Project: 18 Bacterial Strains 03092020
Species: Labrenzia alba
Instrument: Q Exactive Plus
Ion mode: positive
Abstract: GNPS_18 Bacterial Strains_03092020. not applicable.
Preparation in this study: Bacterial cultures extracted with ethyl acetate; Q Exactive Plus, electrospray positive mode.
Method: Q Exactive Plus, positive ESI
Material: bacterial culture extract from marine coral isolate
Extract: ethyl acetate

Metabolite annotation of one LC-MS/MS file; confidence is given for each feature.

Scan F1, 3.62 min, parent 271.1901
239.164 , 100 C14H23O3+ (loss of CH4O)
221.154 , 58 C14H21O2+ (loss of CH6O2)
211.169 , 71 C13H23O2+ (loss of C2H4O2)
207.138 , 44 C13H19O2+ (loss of C2H8O2)
175.148 , 38 C13H19+ (loss of C2H8O4)
133.101 , 51 C10H13+ (loss of C5H14O4)
119.085 , 42 C9H11+ (loss of C6H16O4)
95.086 , 58 C7H11+ (loss of C8H16O4)
93.070 , 45 C7H9+ (loss of C8H18O4)
81.070 , 57 C6H9+ (loss of C9H18O4)
Annotation: C15H27O4+; most likely C15H26O4 as [M+H]+. No structure assigned.

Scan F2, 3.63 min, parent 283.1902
149.096 , 100 C10H13O+ (loss of C6H14O3)
133.086 , 13
121.065 , 62 C8H9O+ (loss of C8H18O3)
109.065 , 12 C7H9O+ (loss of C9H18O3)
95.086 , 7 C7H11+ (loss of C9H16O4)
93.070 , 9 C7H9+ (loss of C9H18O4)
91.054 , 11 C7H7+ (loss of C9H20O4)
89.060 , 37
81.070 , 9 C6H9+
59.049 , 12 C3H7O+
Annotation: C16H27O4+; most likely C16H26O4 as [M+H]+. No structure assigned.

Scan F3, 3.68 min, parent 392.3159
356.295 , 100 C24H38NO+ (loss of 2 H2O)
339.268 , 50 C24H35O+ (loss of 2 H2O + NH3)
321.258 , 29 C24H33+ (loss of H9NO3)
215.180 , 15 C16H23+ (loss of C8H19NO3)
161.132 , 12 C12H17+
135.117 , 15 C10H15+
107.086 , 16 C8H11+
100.076 , 16 C5H10NO+
95.086 , 13 C7H11+
81.070 , 12 C6H9+
Annotation: Composition C24H42NO3+; not identified further. Class: Steroids and steroid derivatives.

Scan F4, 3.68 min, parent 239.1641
239.165 , 41 precursor
207.138 , 60 C13H19O2+ (loss of CH4O)
189.127 , 25 C13H17O+ (loss of CH6O2)
179.143 , 41 C12H19O+ (loss of C2H4O2)
161.132 , 28 C12H17+ (loss of C2H6O3)
133.086 , 35
119.085 , 20 C9H11+ (loss of C5H12O3)
95.086 , 23 C7H11+ (loss of C7H12O3)
89.060 , 100
81.070 , 25 C6H9+ (loss of C8H14O3)
Annotation: Composition C14H23O3+; not identified further.

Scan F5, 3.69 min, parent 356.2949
356.295 , 100 precursor
339.268 , 64 C24H35O+ (loss of NH3)
321.258 , 39 C24H33+ (loss of H2O + NH3)
215.179 , 26 C16H23+ (loss of C8H15NO)
135.117 , 21 C10H15+
109.101 , 18 C8H13+
107.085 , 24 C8H11+
100.076 , 26 C5H10NO+
95.085 , 21 C7H11+
81.070 , 19 C6H9+
Annotation: Composition C24H38NO+; not identified further. Class: Steroids and steroid derivatives. May be an in-source fragment of F3.

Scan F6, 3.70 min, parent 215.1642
201.148 , 100 C11H21O3+ (loss of CH2)
147.117 , 44 C11H15+ (loss of CH8O3)
137.132 , 78 C10H17+ (loss of C2H6O3)
107.085 , 24 C8H11+ (loss of C4H12O3)
97.101 , 20 C7H13+ (loss of C5H10O3)
95.086 , 91 C7H11+ (loss of C5H12O3)
83.085 , 35 C6H11+ (loss of C6H12O3)
81.070 , 89 C6H9+ (loss of C6H14O3)
71.049 , 19 C4H7O+ (loss of C8H16O2)
55.054 , 20 C4H7+ (loss of C8H16O3)
Annotation: C12H23O3+; most likely C12H22O3 as [M+H]+. No structure assigned.

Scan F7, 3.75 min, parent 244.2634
244.263 , 100 precursor
154.074 , 5
149.133 , 3
120.081 , 21
98.060 , 5
85.101 , 8 C6H13+ (loss of C9H21NO)
71.086 , 15 C5H11+ (loss of C10H23NO)
70.065 , 18 C4H8N+ (loss of C11H26O)
62.060 , 24 C2H8NO+ (loss of C13H26)
57.070 , 21 C4H9+ (loss of C11H25NO)
Annotation: C15H34NO+; most likely C15H33NO as [M+H]+. No structure assigned.

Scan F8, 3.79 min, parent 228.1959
193.158 , 24 C13H21O+ (loss of H2O + NH3)
175.148 , 50 C13H19+ (loss of 2 H2O + NH3)
109.101 , 55 C8H13+ (loss of C5H13NO2)
97.101 , 26 C7H13+ (loss of C6H13NO2)
95.086 , 100 C7H11+ (loss of C6H15NO2)
83.085 , 41 C6H11+ (loss of C7H15NO2)
81.070 , 50 C6H9+ (loss of C7H17NO2)
69.070 , 23 C5H9+ (loss of C8H17NO2)
67.054 , 41 C5H7+ (loss of C8H19NO2)
55.055 , 26 C4H7+ (loss of C9H19NO2)
Annotation: Composition C13H26NO2+; not identified further.

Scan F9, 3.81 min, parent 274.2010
243.159 , 48 C13H23O4+ (loss of CH5N)
239.164 , 62 C14H23O3+ (loss of H2O + NH3)
225.148 , 12 C13H21O3+ (loss of CH7NO)
211.169 , 13 C13H23O2+ (loss of CH5NO2)
207.138 , 100 C13H19O2+ (loss of CH9NO2)
189.127 , 21 C13H17O+ (loss of CH11NO3)
179.143 , 46 C12H19O+ (loss of C2H9NO3)
165.127 , 12 C11H17O+ (loss of C3H11NO3)
161.133 , 35 C12H17+ (loss of C2H11NO4)
95.086 , 14 C7H11+ (loss of C7H17NO4)
Annotation: Composition C14H28NO4+; not identified further.

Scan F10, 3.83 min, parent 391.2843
373.274 , 17 C24H37O3+ (loss of H2O)
355.263 , 68 C24H35O2+ (loss of 2 H2O)
337.253 , 28 C24H33O+ (loss of 3 H2O)
309.258 , 100 C23H33+ (loss of CH6O4)
215.179 , 14 C16H23+ (loss of C8H16O4)
199.148 , 13 C15H19+ (loss of C9H20O4)
149.133 , 15 C11H17+
149.023 , 46
145.101 , 49 C11H13+
95.086 , 13 C7H11+
Annotation: Putatively 12-Ketolithocholic acid (C24H38O4, [M+H]+): CC(CCC(=O)O)C1CCC2C3CCC4CC(O)CCC4(C)C3CC(=O)C12C

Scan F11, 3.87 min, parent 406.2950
388.285 , 33 C24H38NO3+ (loss of H2O)
370.274 , 100 C24H36NO2+ (loss of 2 H2O)
352.264 , 69 C24H34NO+ (loss of 3 H2O)
334.253 , 36 C24H32N+ (loss of H8O4)
133.101 , 21 C10H13+
119.086 , 19 C9H11+
107.086 , 26 C8H11+
95.086 , 27 C7H11+
93.070 , 20 C7H9+
81.070 , 19 C6H9+
Annotation: Level 3: related to the [M+H]+ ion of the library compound, CC(CCC(=O)O)C1CCC2C3C(=O)C(O)C4CC(O)CCC4(C)C3CCC12C, with +HN -O (-0.9840 Da). Likely C24H39NO4, observed as [M+H]+. The link is tentative.

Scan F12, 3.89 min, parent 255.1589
241.143 , 54 C13H21O4+ (loss of CH2)
237.185 , 42
214.253 , 36
195.138 , 50 C12H19O2+ (loss of C2H4O2)
167.143 , 100 C11H19O+ (loss of C3H4O3)
111.044 , 92 C6H7O2+ (loss of C8H16O2)
107.086 , 34 C8H11+ (loss of C6H12O4)
95.086 , 43 C7H11+ (loss of C7H12O4)
83.049 , 42 C5H7O+ (loss of C9H16O3)
81.070 , 45 C6H9+ (loss of C8H14O4)
Annotation: Composition C14H23O4+; not identified further. May be an in-source fragment.

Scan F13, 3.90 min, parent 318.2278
269.175 , 19 C15H25O4+ (loss of CH7NO)
237.148 , 24 C14H21O3+ (loss of C2H11NO2)
223.169 , 100 C14H23O2+ (loss of C2H9NO3)
191.143 , 95 C13H19O+ (loss of C3H13NO4)
173.132 , 93 C13H17+ (loss of C3H15NO5)
131.086 , 19 C10H11+ (loss of C6H21NO5)
107.085 , 18 C8H11+
95.086 , 38 C7H11+
81.070 , 36 C6H9+
67.054 , 19 C5H7+
Annotation: C16H32NO5+; most likely C16H28O5 as [M+NH4]+. No structure assigned.

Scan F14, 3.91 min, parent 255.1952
241.143 , 55
237.185 , 67 C15H25O2+ (loss of H2O)
214.253 , 46
195.138 , 53 C12H19O2+ (loss of C3H8O)
167.143 , 100 C11H19O+ (loss of C4H8O2)
111.044 , 86 C6H7O2+ (loss of C9H20O)
107.085 , 41 C8H11+ (loss of C7H16O3)
95.086 , 58 C7H11+ (loss of C8H16O3)
83.049 , 41 C5H7O+ (loss of C10H20O2)
81.070 , 56 C6H9+ (loss of C9H18O3)
Annotation: Composition C15H27O3+; not identified further.

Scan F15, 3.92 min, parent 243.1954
243.195 , 52 precursor
123.117 , 38 C9H15+ (loss of C5H12O3)
109.101 , 70 C8H13+ (loss of C6H14O3)
97.101 , 40 C7H13+ (loss of C7H14O3)
95.086 , 100 C7H11+ (loss of C7H16O3)
83.085 , 60 C6H11+ (loss of C8H16O3)
81.070 , 69 C6H9+ (loss of C8H18O3)
69.070 , 29 C5H9+ (loss of C9H18O3)
67.054 , 35 C5H7+ (loss of C9H20O3)
55.055 , 33 C4H7+ (loss of C10H20O3)
Annotation: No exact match. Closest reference: FA 18:2;O ([M+H]+ 297.2424), shifted by -54.0470 (-C4H6). So [M+H]+ of C14H26O3. Treat the relationship as a lead only.

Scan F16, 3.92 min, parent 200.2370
200.237 , 100 precursor
146.962 , 5
128.951 , 6
112.120 , 6
85.101 , 4 C6H13+ (loss of C7H17N)
71.086 , 12 C5H11+ (loss of C8H19N)
70.073 , 6
69.070 , 10 C5H9+ (loss of C8H21N)
57.070 , 18 C4H9+ (loss of C9H21N)
55.935 , 4
Annotation: Composition C13H30N+; not identified further.

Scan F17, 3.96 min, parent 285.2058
285.204 , 100 precursor
253.180 , 53
249.185 , 51 C16H25O2+ (loss of 2 H2O)
235.170 , 43
147.117 , 44 C11H15+ (loss of C5H14O4)
133.101 , 46 C10H13+ (loss of C6H16O4)
107.086 , 58 C8H11+ (loss of C8H18O4)
95.086 , 62 C7H11+ (loss of C9H18O4)
93.070 , 46 C7H9+ (loss of C9H20O4)
81.070 , 59 C6H9+
Annotation: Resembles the [M+H]+ spectrum of Nephromopsic acid (CCCCCCCCCCCCCC1OC(=O)C(C)C1C(=O)O, m/z 327.2530); the precursor differs by -C3H6. Ion C16H29O4+, neutral C16H28O4. Treat the relationship as a lead only.

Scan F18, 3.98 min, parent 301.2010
255.158 , 28 C14H23O4+ (loss of C2H6O)
237.148 , 28 C14H21O3+ (loss of C2H8O2)
223.170 , 41 C14H23O2+ (loss of C2H6O3)
191.143 , 64 C13H19O+ (loss of C3H10O4)
173.132 , 100 C13H17+ (loss of C3H12O5)
131.085 , 27 C10H11+ (loss of C6H18O5)
107.085 , 34 C8H11+ (loss of C8H18O5)
95.086 , 64 C7H11+
81.070 , 51 C6H9+
67.054 , 44 C5H7+
Annotation: C16H29O5+; most likely C16H28O5 as [M+H]+. No structure assigned.

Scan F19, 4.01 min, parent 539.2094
539.209 , 100 precursor
453.173 , 20 C20H30NaO10+ (loss of C4H6O2)
367.137 , 32 C16H24NaO8+ (loss of C8H12O4)
281.100 , 48 C12H18NaO6+
195.063 , 20 C8H12NaO4+
Annotation: Composition C24H36NaO12+; not identified further.

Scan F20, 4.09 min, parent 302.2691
302.269 , 100 precursor
256.263 , 32 C16H34NO+ (loss of CH2O2)
253.180 , 12
153.127 , 18 C10H17O+ (loss of C7H19NO2)
104.053 , 11
88.076 , 42 C4H10NO+
74.060 , 18 C3H8NO+
69.070 , 11 C5H9+
57.070 , 10 C4H9+
56.050 , 10 C3H6N+
Annotation: C17H36NO3+; most likely C17H35NO3 as [M+H]+. No structure assigned. Class: Carboxylic acids and derivatives.
Candidates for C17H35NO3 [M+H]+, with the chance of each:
0.10 CCCCCCCCCCCCCNC(C(=O)O)C(C)O
0.90 other

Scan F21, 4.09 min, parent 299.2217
235.169 , 100 C15H23O2+ (loss of C2H8O2)
217.159 , 50 C15H21O+ (loss of C2H10O3)
189.164 , 58 C14H21+ (loss of C3H10O4)
133.101 , 67 C10H13+ (loss of C7H18O4)
121.101 , 60 C9H13+ (loss of C8H18O4)
119.086 , 53 C9H11+ (loss of C8H20O4)
109.101 , 54 C8H13+ (loss of C9H18O4)
95.086 , 80 C7H11+
81.070 , 73 C6H9+
67.054 , 47 C5H7+
Annotation: C17H31O4+; most likely C17H30O4 as [M+H]+. No structure assigned.

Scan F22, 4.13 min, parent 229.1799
215.164 , 84 C12H23O3+ (loss of CH2)
181.097 , 31
161.133 , 25 C12H17+ (loss of CH8O3)
151.148 , 52 C11H19+ (loss of C2H6O3)
121.101 , 20 C9H13+ (loss of C4H12O3)
109.101 , 39 C8H13+ (loss of C5H12O3)
95.086 , 100 C7H11+ (loss of C6H14O3)
83.085 , 31 C6H11+ (loss of C7H14O3)
81.070 , 51 C6H9+ (loss of C7H16O3)
69.070 , 31 C5H9+ (loss of C8H16O3)
Annotation: C13H25O3+; most likely C13H24O3 as [M+H]+. No structure assigned. Class: Fatty Acyls.

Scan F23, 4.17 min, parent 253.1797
253.179 , 84 precursor
221.154 , 100 C14H21O2+ (loss of CH4O)
197.117 , 97 C11H17O3+ (loss of C4H8)
193.159 , 54 C13H21O+ (loss of C2H4O2)
175.148 , 42 C13H19+ (loss of C2H6O3)
119.086 , 49 C9H11+ (loss of C6H14O3)
95.086 , 55 C7H11+ (loss of C8H14O3)
85.065 , 41 C5H9O+ (loss of C10H16O2)
81.070 , 53 C6H9+ (loss of C9H16O3)
57.070 , 65 C4H9+ (loss of C11H16O3)
Annotation: Composition C15H25O3+; not identified further.

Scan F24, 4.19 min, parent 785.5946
357.279 , 100 C24H37O2+
175.148 , 7 C13H19+
161.133 , 10 C12H17+
149.133 , 7 C11H17+
147.117 , 8 C11H15+
135.117 , 10 C10H15+
121.101 , 7 C9H13+
107.086 , 7 C8H11+
95.086 , 8 C7H11+
81.070 , 8 C6H9+
Annotation: Composition C48H81O8+; not identified further.
Candidates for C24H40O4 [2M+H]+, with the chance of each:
0.30 Deoxycholic acid, CC(CCC(=O)O)C1CCC2C3CCC4CC(O)CCC4(C)C3CC(O)C12C
0.04 ChenoDeoxyCholic acid, CC(CCC(=O)O)C1CCC2C3C(O)CC4CC(O)CCC4(C)C3CCC12C
0.66 other

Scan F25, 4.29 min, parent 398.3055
357.279 , 100 C24H37O2+ (loss of C2H3N)
339.269 , 36 C24H35O+ (loss of C2H5NO)
215.180 , 17 C16H23+ (loss of C10H17NO2)
195.138 , 16 C12H19O2+
189.164 , 17 C14H21+
135.117 , 22 C10H15+
121.101 , 17 C9H13+
107.086 , 22 C8H11+
95.086 , 16 C7H11+
81.070 , 25 C6H9+
Annotation: Tentative composition C26H40NO2+.

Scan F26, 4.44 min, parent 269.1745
255.159 , 56 C14H23O4+ (loss of CH2)
251.201 , 59
237.149 , 46 C14H21O3+ (loss of CH4O)
181.159 , 100 C12H21O+ (loss of C3H4O3)
121.101 , 42 C9H13+ (loss of C6H12O4)
111.044 , 83 C6H7O2+ (loss of C9H18O2)
95.086 , 58 C7H11+ (loss of C8H14O4)
93.070 , 39 C7H9+ (loss of C8H16O4)
83.049 , 43 C5H7O+ (loss of C10H18O3)
81.070 , 47 C6H9+ (loss of C9H16O4)
Annotation: Composition C15H25O4+; not identified further.

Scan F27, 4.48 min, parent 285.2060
253.180 , 21 C15H25O3+ (loss of CH4O)
235.169 , 100 C15H23O2+ (loss of CH6O2)
217.159 , 15 C15H21O+ (loss of CH8O3)
207.174 , 18 C14H23O+ (loss of C2H6O3)
189.164 , 34 C14H21+ (loss of C2H8O4)
133.101 , 23 C10H13+ (loss of C6H16O4)
119.085 , 13 C9H11+ (loss of C7H18O4)
109.101 , 14 C8H13+ (loss of C8H16O4)
95.086 , 19 C7H11+ (loss of C9H18O4)
81.070 , 15 C6H9+
Annotation: C16H29O4+; most likely C16H28O4 as [M+H]+. No structure assigned.

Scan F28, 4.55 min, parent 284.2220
238.216 , 33 C15H28NO+ (loss of CH2O2)
153.127 , 95 C10H17O+ (loss of C6H13NO2)
130.065 , 24 C9H8N+ (loss of C7H22O3)
93.070 , 11 C7H9+ (loss of C9H21NO3)
89.060 , 13
86.096 , 100 C5H12N+ (loss of C11H18O3)
83.085 , 28 C6H11+
69.070 , 74 C5H9+
55.055 , 13 C4H7+
55.018 , 52 C3H3O+
Annotation: C16H30NO3+; most likely C16H29NO3 as [M+H]+. No structure assigned. Class: Carboxylic acids and derivatives.

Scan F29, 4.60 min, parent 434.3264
416.316 , 73 C26H42NO3+ (loss of H2O)
341.284 , 60 C24H37O+ (loss of C2H7NO3)
323.274 , 75 C24H35+ (loss of C2H9NO4)
149.133 , 20 C11H17+
135.117 , 22 C10H15+
107.086 , 21 C8H11+
95.086 , 27 C7H11+
85.065 , 20 C5H9O+
81.070 , 25 C6H9+
76.039 , 100 C2H6NO2+
Annotation: [M+H]+, C26H43NO4, CC(CCC(=O)NCC(=O)O)C1CCC2C3CCC4CC(O)CCC4(C)C3CCC12C, Glycolithocholic acid [level 2]. (Lipids and lipid-like molecules > Steroids and steroid derivatives)

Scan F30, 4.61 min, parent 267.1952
239.201 , 39 C15H27O2+ (loss of CO)
235.169 , 100 C15H23O2+ (loss of CH4O)
189.163 , 42 C14H21+ (loss of C2H6O3)
167.090 , 43
152.066 , 75
151.063 , 65
133.101 , 44 C10H13+ (loss of C6H14O3)
95.086 , 71 C7H11+ (loss of C9H16O3)
93.070 , 39 C7H9+ (loss of C9H18O3)
81.070 , 59 C6H9+ (loss of C10H18O3)
Annotation: Composition C16H27O3+; not identified further.
Candidates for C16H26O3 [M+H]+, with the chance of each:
0.08 COC(=O)C=C(C)CCC=C(C)CCC1OC1(C)C
0.92 other

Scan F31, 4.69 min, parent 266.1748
266.175 , 100 precursor
238.217 , 4
166.086 , 35 C9H12NO2+ (loss of C6H12O)
153.128 , 22 C10H17O+ (loss of C5H7NO2)
151.063 , 64 C8H9NO2+•
148.076 , 4 C9H10NO+ (loss of C6H14O2)
86.096 , 8 C5H12N+ (loss of C10H12O3)
83.085 , 3 C6H11+ (loss of C9H13NO3)
69.070 , 7 C5H9+ (loss of C10H15NO3)
55.018 , 6 C3H3O+
Annotation: C15H24NO3+; most likely C15H23NO3 as [M+H]+. No structure assigned. Class: Benzene and substituted derivatives.
Candidates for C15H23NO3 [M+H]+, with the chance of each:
0.46 2-butoxyethyl 4-(dimethylamino)benzoate, CCCCOCCOC(=O)c1ccc(N(C)C)cc1
0.23 6-hydroxyhexyl 4-(dimethylamino)benzoate, CN(C)c1ccc(C(=O)OCCCCCCO)cc1
0.31 other

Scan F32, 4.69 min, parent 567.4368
284.222 , 25 C16H30NO3+
266.212 , 8 C16H28NO2+
238.217 , 33 C15H28NO+
153.128 , 100 C10H17O+
107.086 , 6 C8H11+
86.096 , 96 C5H12N+
83.085 , 19 C6H11+
69.070 , 41 C5H9+
55.054 , 7 C4H7+
55.018 , 33 C3H3O+
Annotation: Composition C32H59N2O6+; not identified further. Class: Carboxylic acids and derivatives.

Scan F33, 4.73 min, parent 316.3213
316.321 , 100 precursor
267.195 , 11
249.185 , 4
239.201 , 3
106.086 , 29
88.076 , 15
85.101 , 5 C6H13+
71.086 , 9 C5H11+
70.065 , 6
57.070 , 14 C4H9+
Annotation: Composition C19H42NO2+; not identified further.

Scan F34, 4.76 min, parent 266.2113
238.217 , 18 C15H28NO+ (loss of CO)
166.086 , 12 C9H12NO2+ (loss of C7H16)
153.127 , 100 C10H17O+ (loss of C6H11NO)
151.063 , 22
97.065 , 5 C6H9O+ (loss of C10H19NO)
86.096 , 33 C5H12N+ (loss of C11H16O2)
83.085 , 15 C6H11+ (loss of C10H17NO2)
69.070 , 37 C5H9+ (loss of C11H19NO2)
55.055 , 6 C4H7+
55.018 , 29 C3H3O+
Annotation: Composition C16H28NO2+; not identified further. Class: Carboxylic acids and derivatives.

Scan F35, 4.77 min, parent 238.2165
153.128 , 100 C10H17O+ (loss of C5H11N)
135.117 , 8 C10H15+ (loss of C5H13NO)
107.086 , 11 C8H11+ (loss of C7H17NO)
97.065 , 10 C6H9O+ (loss of C9H19N)
93.070 , 11 C7H9+ (loss of C8H19NO)
86.096 , 50 C5H12N+ (loss of C10H16O)
83.086 , 39 C6H11+ (loss of C9H17NO)
69.070 , 85 C5H9+ (loss of C10H19NO)
55.055 , 13 C4H7+ (loss of C11H21NO)
55.018 , 71 C3H3O+ (loss of C12H25N)
Annotation: Composition C15H28NO+; not identified further. May be an in-source fragment of F34.

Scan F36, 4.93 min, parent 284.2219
238.216 , 12 C15H28NO+ (loss of CH2O2)
153.127 , 100 C10H17O+ (loss of C6H13NO2)
130.065 , 31 C9H8N+ (loss of C7H22O3)
93.070 , 12 C7H9+ (loss of C9H21NO3)
89.060 , 17
86.096 , 62 C5H12N+ (loss of C11H18O3)
83.085 , 33 C6H11+
69.070 , 77 C5H9+
55.055 , 11 C4H7+
55.018 , 55 C3H3O+
Annotation: C16H30NO3+; most likely C16H29NO3 as [M+H]+. No structure assigned. Class: Carboxylic acids and derivatives.

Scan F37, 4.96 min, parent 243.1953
229.180 , 85 C13H25O3+ (loss of CH2)
175.148 , 42 C13H19+ (loss of CH8O3)
165.164 , 40 C12H21+ (loss of C2H6O3)
109.101 , 88 C8H13+ (loss of C6H14O3)
95.086 , 100 C7H11+ (loss of C7H16O3)
85.065 , 61 C5H9O+ (loss of C9H18O2)
83.085 , 41 C6H11+ (loss of C8H16O3)
81.070 , 55 C6H9+ (loss of C8H18O3)
69.070 , 46 C5H9+ (loss of C9H18O3)
57.070 , 55 C4H9+ (loss of C10H18O3)
Annotation: C14H27O3+; most likely C14H26O3 as [M+H]+. No structure assigned.
Candidates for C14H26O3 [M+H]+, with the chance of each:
0.14 methyl 11-oxotridecanoate, CCC(=O)CCCCCCCCCC(=O)OC
0.86 other

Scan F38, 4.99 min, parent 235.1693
235.169 , 100 precursor
179.107 , 21 C11H15O2+ (loss of C4H8)
123.044 , 2 C7H7O2+ (loss of C8H16)
121.101 , 2 C9H13+ (loss of C6H10O2)
107.086 , 2 C8H11+ (loss of C7H12O2)
95.086 , 2 C7H11+ (loss of C8H12O2)
93.070 , 4 C7H9+ (loss of C8H14O2)
81.070 , 2 C6H9+ (loss of C9H14O2)
67.054 , 2 C5H7+ (loss of C10H16O2)
57.070 , 26 C4H9+ (loss of C11H14O2)
Annotation: Composition C15H23O2+; not identified further.
